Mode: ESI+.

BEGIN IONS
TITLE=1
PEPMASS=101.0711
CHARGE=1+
58.066 48 C3H8N+ loss of HNCO
59.061 692 C2H7N2+ loss of C2H2O
60.045 999 C2H6NO+ loss of C2H3N
84.045 61 C4H6NO+ loss of NH3
101.071 88 C4H9N2O+ (precursor)
END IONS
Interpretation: Best ion formula, uncertain: C4H9N2O+. Confidence 0.88. tR 9.6 min.

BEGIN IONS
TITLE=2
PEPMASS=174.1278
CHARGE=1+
118.065 54 C8H8N+ loss of C4H8
132.081 273 C9H10N+ loss of C3H6
134.071 33
151.938 45
159.105 97 C11H13N+•
174.128 999 C12H16N+ (precursor)
END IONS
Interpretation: Likely formula C12H15N ([M+H]+, ion C12H16N+). Confidence 0.98. tR 9.6 min.
Structure candidates for C12H15N [M+H]+, most likely first: 0.48 2,2,4-Trimethyl-1,2-dihydroquinoline, CC1=CC(C)(C)Nc2ccccc21; 0.52 not listed

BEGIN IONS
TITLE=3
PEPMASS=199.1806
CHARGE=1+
74.097 999 C4H12N+ loss of C7H11NO
100.076 310 C5H10NO+ loss of C6H13N
115.964 73
117.960 73
135.970 41
158.154 126 C9H20NO+ loss of C2H3N
199.180 284 C11H23N2O+ (precursor)
END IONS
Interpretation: Likely formula C11H22N2O ([M+H]+, ion C11H23N2O+). Class: Organic carbonic acids and derivatives. Confidence 0.98. tR 9.7 min.
Structure candidates for C11H22N2O [M+H]+, most likely first: 0.35 3-cyclohexyl-1,1-diethylurea, CCN(CC)C(=O)NC1CCCCC1; 0.65 not listed

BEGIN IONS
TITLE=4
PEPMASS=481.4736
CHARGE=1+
198.185 55 C12H24NO+
225.233 306 C14H29N2+
226.217 999 C14H28NO+
227.220 78
243.243 249 C14H31N2O+
254.248 73 C16H32NO+
281.295 260 C18H37N2+
282.279 837 C18H36NO+ loss of C12H25NO
283.282 64
299.306 183 C18H39N2O+ loss of C12H22O
310.311 49 C20H40NO+ loss of C10H21NO
481.474 47 C30H61N2O2+ (precursor)
END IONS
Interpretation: Likely formula C30H60N2O2 ([M+H]+, ion C30H61N2O2+). Confidence 0.97. tR 9.8 min.
Structure candidates for C30H60N2O2 [M+H]+, most likely first: 0.18 CCCCCCCCCCCCCCCC(=O)NCCNC(=O)CCCCCCCCCCC (in silico); 0.82 not listed

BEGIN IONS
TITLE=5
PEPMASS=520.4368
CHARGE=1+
57.070 214 C4H9+
71.086 74 C5H11+
85.101 49 C6H13+
107.049 65 C7H7O+
135.044 49 C8H7O2+
149.060 144 C9H9O2+
177.055 999 C10H9O3+
178.058 60
195.066 41 C10H11O4+
233.119 82
END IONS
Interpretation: Likely formula C32H54O4 ([M+NH4]+, ion C32H58NO4+). Confidence 0.97. tR 10.1 min.

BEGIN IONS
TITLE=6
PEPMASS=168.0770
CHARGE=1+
69.936 45
81.070 62 C6H9+ loss of CHN3O2
81.931 43
102.956 41
103.989 41
104.952 59
109.040 58 C5H5N2O+ loss of C2H5NO
109.065 207
116.972 58
117.960 193
118.968 65
125.083 108
126.066 452 C5H8N3O+ loss of C2H2O
126.906 43
127.050 52 C5H7N2O2+ loss of C2H3N
127.061 61
127.967 67
133.957 47
149.097 47
150.066 999 C7H8N3O+ loss of H2O
168.077 763 C7H10N3O2+ (precursor)
END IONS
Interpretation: Likely formula C7H9N3O2 ([M+H]+, ion C7H10N3O2+). Confidence 0.92. tR 10.8 min.
Structure candidates for C7H9N3O2 [M+H]+, most likely first: 0.14 N-(6-methoxypyrimidin-4-yl)acetamide, COc1cc(NC(C)=O)ncn1; 0.86 not listed

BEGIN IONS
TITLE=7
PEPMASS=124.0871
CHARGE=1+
81.070 9
83.061 69 C4H7N2+ loss of C2H3N
84.045 36
84.056 9 C3H6N3+ loss of C3H4
107.061 55 C6H7N2+ loss of NH3
124.087 999 C6H10N3+ (precursor)
END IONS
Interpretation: Composition C6H10N3+; not identified further. Class: Diazines. Confidence 1.00. tR 11.5 min.

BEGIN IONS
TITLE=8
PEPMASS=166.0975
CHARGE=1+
83.060 58 C4H7N2+ loss of C4H5NO
84.045 79 C4H6NO+ loss of C4H6N2
115.964 56
116.972 56
124.087 999 C6H10N3+ loss of C2H2O
125.071 140 C6H9N2O+ loss of C2H3N
125.082 169
126.066 54 C5H8N3O+ loss of C3H4
148.087 70 C8H10N3+ loss of H2O
149.071 100 C8H9N2O+ loss of NH3
166.098 600 C8H12N3O+ (precursor)
END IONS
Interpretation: Composition C8H12N3O+; not identified further. Confidence 0.99. tR 11.7 min.

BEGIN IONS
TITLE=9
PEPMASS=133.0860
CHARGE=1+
64.928 269
89.002 128
89.060 999 C4H9O2+ loss of C2H4O
98.007 116
123.965 243
133.086 84 C6H13O3+ (precursor)
END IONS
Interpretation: Composition C6H13O3+; not identified further. Possibly formed in the source. Confidence 0.98. tR 11.7 min.

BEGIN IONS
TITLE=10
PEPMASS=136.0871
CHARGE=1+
54.034 82 C3H4N+ loss of C4H6N2
67.030 17 C3H3N2+ loss of C4H7N
68.014 18
68.050 67 C4H6N+ loss of C3H4N2
69.045 24 C3H5N2+ loss of C4H5N
79.055 17 C6H7+ loss of CH3N3
81.070 16 C6H9+ loss of CHN3
93.045 24 C5H5N2+ loss of C2H5N
94.065 86 C6H8N+ loss of CH2N2
95.060 188 C5H7N2+ loss of C2H3N
95.086 19
96.045 26
96.068 77
96.081 18 C6H10N+ loss of CN2
108.056 23 C5H6N3+ loss of C2H4
108.081 70
109.076 390 C6H9N2+ loss of HCN
110.060 105
111.969 19
113.035 26
118.065 26
119.060 88 C7H7N2+ loss of NH3
121.064 23
136.087 999 C7H10N3+ (precursor)
END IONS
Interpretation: Composition C7H10N3+; not identified further. Confidence 0.98. tR 11.7 min.

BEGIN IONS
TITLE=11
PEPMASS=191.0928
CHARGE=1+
107.060 62 C6H7N2+ loss of C3H4N2O
108.044 10 C6H6NO+ loss of C3H5N3
108.056 71 C5H6N3+ loss of C4H5NO
108.904 16
109.040 35 C5H5N2O+ loss of C4H6N2
109.076 12 C6H9N2+ loss of C3H2N2O
110.072 14 C5H8N3+ loss of C4H3NO
121.076 13 C7H9N2+ loss of C2H2N2O
122.072 12 C6H8N3+ loss of C3H3NO
124.087 13 C6H10N3+ loss of C3HNO
125.071 50 C6H9N2O+ loss of C3H2N2
132.055 11 C7H6N3+ loss of C2H5NO
133.076 12 C8H9N2+ loss of CH2N2O
145.075 10
146.071 11 C8H8N3+ loss of CH3NO
148.087 107 C8H10N3+ loss of HNCO
149.071 62 C8H9N2O+ loss of CH2N2
149.082 154 C7H9N4+ loss of C2H2O
149.108 45
149.931 12
150.066 145 C7H8N3O+ loss of C2H3N
150.078 49
150.092 12
150.102 69
163.086 10
163.098 31 C8H11N4+ loss of CO
164.082 15 C8H10N3O+ loss of HCN
164.118 17
172.087 10
173.071 19
173.083 78 C9H9N4+ loss of H2O
173.108 17
174.066 34 C9H8N3O+ loss of NH3
174.078 37
174.102 11
191.093 999 C9H11N4O+ (precursor)
END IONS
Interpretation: Composition C9H11N4O+; not identified further. Confidence 0.99. tR 11.7 min.

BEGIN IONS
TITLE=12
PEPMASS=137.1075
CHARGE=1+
54.034 33 C3H4N+ loss of C5H9N
56.050 31 C3H6N+ loss of C5H7N
67.029 9 C3H3N2+ loss of C5H10
67.055 18 C5H7+ loss of C3H6N2
68.050 36 C4H6N+ loss of C4H7N
69.034 18
69.045 22 C3H5N2+ loss of C5H8
79.054 9 C6H7+ loss of C2H6N2
82.065 17 C5H8N+ loss of C3H5N
91.054 16 C7H7+ loss of CH6N2
92.049 6 C6H6N+ loss of C2H7N
93.070 6 C7H9+ loss of CH4N2
94.065 18 C6H8N+ loss of C2H5N
95.060 74 C5H7N2+ loss of C3H6
95.086 10 C7H11+ loss of CH2N2
96.045 69
96.056 36
96.068 6
96.081 34 C6H10N+ loss of C2H3N
97.040 25
97.064 18
97.076 19 C5H9N2+ loss of C3H4
109.076 98 C6H9N2+ loss of C2H4
109.101 6
110.035 8
110.060 37
110.071 40
110.079 8
110.097 32 C7H12N+ loss of HCN
113.035 10
119.061 39
120.045 18
121.076 8 C7H9N2+ loss of CH4
122.084 27 C7H10N2+•
123.068 7
137.107 999 C8H13N2+ (precursor)
END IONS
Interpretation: Composition C8H13N2+; not identified further. Confidence 0.98. tR 11.7 min.

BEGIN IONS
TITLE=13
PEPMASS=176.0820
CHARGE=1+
80.050 13 C5H6N+ loss of C4H4N2O
89.060 137
92.049 13 C6H6N+ loss of C3H4N2O
93.045 58 C5H5N2+ loss of C4H5NO
94.029 13 C5H4NO+ loss of C4H6N2
94.065 18 C6H8N+ loss of C3H2N2O
95.060 16 C5H7N2+ loss of C4H3NO
107.060 40 C6H7N2+ loss of C3H3NO
108.056 16 C5H6N3+ loss of C4H4O
110.060 37 C6H8NO+ loss of C3H2N2
119.085 11
122.084 38 C7H10N2+•
133.077 112 C8H9N2+ loss of HNCO
134.071 180 C7H8N3+ loss of C2H2O
135.045 29
135.055 87 C7H7N2O+ loss of C2H3N
135.066 76
135.076 11
135.091 81
136.050 45 C6H6N3O+ loss of C3H4
136.062 18 C7H8N2O+•
136.076 12 C8H10NO+ loss of CN2
136.087 43
136.099 116
137.094 12
148.087 104 C8H10N3+ loss of CO
149.071 44 C8H9N2O+ loss of HCN
149.082 28
149.107 48
152.081 13
158.072 73 C9H8N3+ loss of H2O
159.055 13 C9H7N2O+ loss of NH3
159.067 21
159.092 36
160.087 18
176.081 999 C9H10N3O+ (precursor)
END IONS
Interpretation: Composition C9H10N3O+; not identified further. Confidence 0.99. tR 11.7 min.

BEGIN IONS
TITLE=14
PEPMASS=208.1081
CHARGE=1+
107.061 83 C6H7N2+ loss of C4H7NO2
108.044 73 C6H6NO+ loss of C4H8N2O
115.964 150
117.960 163
121.076 81 C7H9N2+ loss of C3H5NO2
124.087 163 C6H10N3+ loss of C4H4O2
125.071 103 C6H9N2O+ loss of C4H5NO
125.082 144
148.087 211 C8H10N3+ loss of C2H4O2
149.071 999 C8H9N2O+ loss of C2H5NO
149.107 92 C9H13N2+ loss of CHNO2
150.066 389 C7H8N3O+ loss of C3H6O
150.103 93 C8H12N3+ loss of C2H2O2
162.103 53 C9H12N3+ loss of CH2O2
163.086 75 C9H11N2O+ loss of CH3NO
164.082 56 C8H10N3O+ loss of C2H4O
165.077 63
165.102 62 C9H13N2O+ loss of HNCO
165.114 181
166.097 493 C8H12N3O+ loss of C2H2O
166.109 111 C9H14N2O+•
166.134 63
167.081 144 C8H11N2O2+ loss of C2H3N
167.093 282
190.097 394 C10H12N3O+ loss of H2O
191.080 41
191.094 88
208.107 448 C10H14N3O2+ (precursor)
END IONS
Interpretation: Likely formula C10H13N3O2 ([M+H]+, ion C10H14N3O2+). Confidence 0.82. tR 11.7 min.

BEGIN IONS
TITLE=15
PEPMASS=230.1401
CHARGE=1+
58.066 52 C3H8N+ loss of C9H8N4
71.929 12
72.045 10
89.049 10
91.981 14
107.061 48 C6H7N2+ loss of C6H9N3
121.076 19 C7H9N2+ loss of C5H7N3
125.862 11
132.056 12 C7H6N3+ loss of C5H10N2
147.092 45 C9H11N2+ loss of C3H5N3
148.087 240 C8H10N3+ loss of C4H6N2
149.071 42
149.082 106 C7H9N4+ loss of C5H7N
153.138 13
160.087 13 C9H10N3+ loss of C3H6N2
161.108 13 C10H13N2+ loss of C2H3N3
172.087 62 C10H10N3+ loss of C2H6N2
173.082 13 C9H9N4+ loss of C3H7N
175.098 12 C9H11N4+ loss of C3H5N
187.097 28 C10H11N4+ loss of C2H5N
187.124 14
188.094 52 C9H10N5+ loss of C3H6
188.118 80 C11H14N3+ loss of CH2N2
189.114 171 C10H13N4+ loss of C2H3N
190.097 23
190.123 19
202.134 13
203.130 23 C11H15N4+ loss of HCN
207.002 14
211.126 148
212.117 11
212.130 18
213.116 22
230.140 999 C12H16N5+ (precursor)
END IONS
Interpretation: Composition C12H16N5+; not identified further. Class: Diazines. Confidence 0.99. tR 11.7 min.

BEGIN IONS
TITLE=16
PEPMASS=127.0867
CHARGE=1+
56.050 42 C3H6N+ loss of C3H5NO
57.935 47
58.066 179 C3H8N+ loss of C3H3NO
59.061 999 C2H7N2+ loss of C4H4O
60.045 63 C2H6NO+ loss of C4H5N
68.013 45 C3H2NO+ loss of C3H9N
68.050 143 C4H6N+ loss of C2H5NO
69.034 294 C4H5O+ loss of C2H6N2
69.993 110
82.065 63 C5H8N+ loss of CH3NO
83.060 61 C4H7N2+ loss of C2H4O
84.045 234 C4H6NO+ loss of C2H5N
84.056 102
84.081 47 C5H10N+ loss of HNCO
85.040 409 C3H5N2O+ loss of C3H6
85.047 179
85.059 75
85.076 297 C4H9N2+ loss of C2H2O
86.035 187
86.060 87 C4H8NO+ loss of C2H3N
87.019 281
98.072 42
99.092 144 C5H11N2+ loss of CO
109.076 61 C6H9N2+ loss of H2O
110.060 75 C6H8NO+ loss of NH3
127.087 987 C6H11N2O+ (precursor)
END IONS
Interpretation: Likely formula C6H10N2O ([M+H]+, ion C6H11N2O+). Confidence 0.92. tR 11.8 min.
Structure candidates for C6H10N2O [M+H]+, most likely first: 0.31 2,4-dimethyl-4,5-dihydro-1H-pyrimidin-6-one, CC1=NC(C)CC(=O)N1; 0.69 not listed

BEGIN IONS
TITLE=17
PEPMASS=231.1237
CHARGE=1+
58.066 144 C3H8N+ loss of C9H7N3O
59.061 22 C2H7N2+ loss of C10H8N2O
83.061 23 C4H7N2+ loss of C8H8N2O
107.060 93 C6H7N2+ loss of C6H8N2O
109.076 32 C6H9N2+ loss of C6H6N2O
123.092 21 C7H11N2+ loss of C5H4N2O
124.087 98 C6H10N3+ loss of C6H5NO
125.071 20 C6H9N2O+ loss of C6H6N2
125.082 30 C5H9N4+ loss of C7H6O
147.091 65 C9H11N2+ loss of C3H4N2O
148.087 445 C8H10N3+ loss of C4H5NO
149.071 204 C8H9N2O+ loss of C4H6N2
149.083 263 C7H9N4+ loss of C5H6O
150.055 21
150.066 86 C7H8N3O+ loss of C5H7N
150.077 21
159.093 20 C10H11N2+ loss of C2H4N2O
162.103 34 C9H12N3+ loss of C3H3NO
172.087 101 C10H10N3+ loss of C2H5NO
173.083 63 C9H9N4+ loss of C3H6O
173.108 39 C11H13N2+ loss of CH2N2O
175.099 23 C9H11N4+ loss of C3H4O
186.102 30 C11H12N3+ loss of CH3NO
188.093 23
188.118 128 C11H14N3+ loss of HNCO
189.114 430 C10H13N4+ loss of C2H2O
189.139 23
190.059 26
190.095 217
190.110 91 C11H14N2O+•
190.135 52
212.128 80
213.115 28 C12H13N4+ loss of H2O
214.097 75 C12H12N3O+ loss of NH3
231.124 999 C12H15N4O+ (precursor)
END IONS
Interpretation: Composition C12H15N4O+; not identified further. Confidence 0.99. tR 11.8 min.

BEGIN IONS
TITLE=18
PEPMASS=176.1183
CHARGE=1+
83.061 9 C4H7N2+ loss of C6H7N
93.045 8 C5H5N2+ loss of C5H9N
94.065 21 C6H8N+ loss of C4H6N2
95.060 23 C5H7N2+ loss of C5H7N
100.954 9
107.060 14 C6H7N2+ loss of C4H7N
108.081 16 C7H10N+ loss of C3H4N2
109.076 23 C6H9N2+ loss of C4H5N
110.071 7 C5H8N3+ loss of C5H6
118.065 15 C8H8N+ loss of C2H6N2
119.061 9 C7H7N2+ loss of C3H7N
121.076 10 C7H9N2+ loss of C3H5N
132.080 8 C9H10N+ loss of CH4N2
133.076 14 C8H9N2+ loss of C2H5N
134.071 39 C7H8N3+ loss of C3H6
134.096 10 C9H12N+ loss of CH2N2
135.055 13
135.066 16
135.092 91 C8H11N2+ loss of C2H3N
136.087 106 C7H10N3+ loss of C3H4
136.099 44 C8H12N2+•
137.095 31 C7H11N3+•
147.079 10
148.087 34 C8H10N3+ loss of C2H4
148.111 16
149.107 23 C9H13N2+ loss of HCN
150.102 10 C8H12N3+ loss of C2H2
153.008 16
153.980 21
154.098 37
158.071 21
159.066 18
159.092 35 C10H11N2+ loss of NH3
160.087 17 C9H10N3+ loss of CH4
161.095 42 C9H11N3+•
176.118 999 C10H14N3+ (precursor)
END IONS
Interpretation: Composition C10H14N3+; not identified further. Confidence 0.99. tR 11.8 min.

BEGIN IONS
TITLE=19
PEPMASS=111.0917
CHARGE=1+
69.045 18 C3H5N2+ loss of C3H6
70.065 210 C4H8N+ loss of C2H3N
83.061 9 C4H7N2+ loss of C2H4
111.092 999 C6H11N2+ (precursor)
END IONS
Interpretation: Composition C6H11N2+; not identified further. Confidence 1.00. tR 11.8 min.

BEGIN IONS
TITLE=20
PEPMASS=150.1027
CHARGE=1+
67.029 12 C3H3N2+ loss of C5H9N
68.050 27 C4H6N+ loss of C4H6N2
69.045 44 C3H5N2+ loss of C5H7N
82.065 14 C5H8N+ loss of C3H4N2
83.061 35 C4H7N2+ loss of C4H5N
91.055 9 C7H7+ loss of CH5N3
92.049 10 C6H6N+ loss of C2H6N2
93.045 27 C5H5N2+ loss of C3H7N
95.060 10 C5H7N2+ loss of C3H5N
107.061 28 C6H7N2+ loss of C2H5N
107.073 20 C7H9N+•
108.056 12 C5H6N3+ loss of C3H6
108.081 26 C7H10N+ loss of CH2N2
108.904 11
109.076 182 C6H9N2+ loss of C2H3N
110.060 62
110.071 32 C5H8N3+ loss of C3H4
110.084 123
110.095 16
122.097 128
123.092 44 C7H11N2+ loss of HCN
132.081 10
133.076 191 C8H9N2+ loss of NH3
134.071 77 C7H8N3+ loss of CH4
135.104 15
150.103 999 C8H12N3+ (precursor)
END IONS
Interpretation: Composition C8H12N3+; not identified further. Confidence 1.00. tR 11.8 min.

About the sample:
Instrument: Q Exactive
Material: Sigma chemical standard mixture
Method: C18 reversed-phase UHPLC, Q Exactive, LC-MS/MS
Run type: standard
Title: ONR - Primary - Standards
Tags: metabolomics, ONR, SEED, Standards
